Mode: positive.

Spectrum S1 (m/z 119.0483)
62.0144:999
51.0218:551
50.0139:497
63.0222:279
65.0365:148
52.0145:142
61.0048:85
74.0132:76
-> Fragment formulas: 63.0222 C5H3+, 51.0218 C4H3+. The ion is C8H7O+. (p = 1.00). Retention 136 s.

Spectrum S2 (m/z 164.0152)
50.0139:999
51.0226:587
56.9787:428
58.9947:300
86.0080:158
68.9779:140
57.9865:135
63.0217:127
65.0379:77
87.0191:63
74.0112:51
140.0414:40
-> Peaks explained: 56.9787 C2HS+, 51.0226 C4H3+. The ion is best explained as C8H6NOS+. Retention 136 s.

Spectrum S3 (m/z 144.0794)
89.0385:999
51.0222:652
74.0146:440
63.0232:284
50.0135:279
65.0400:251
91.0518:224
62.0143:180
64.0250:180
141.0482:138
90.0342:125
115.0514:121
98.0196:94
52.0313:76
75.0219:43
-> Fragments: 89.0385 C7H5+, 65.0400 C5H5+, 63.0232 C5H3+, 51.0222 C4H3+. The ion is C10H10N+. Class: Quinolines and derivatives. (p = 1.00). Retention 139 s.

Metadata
Organism or sample type: Antarctic bacteria
Mass spectrometer: Agilent QTOF
Sample: medium: IMA
Data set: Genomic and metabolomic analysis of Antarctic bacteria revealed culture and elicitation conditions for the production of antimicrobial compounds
Tags: Metabolome, Antarctic, Bacteria
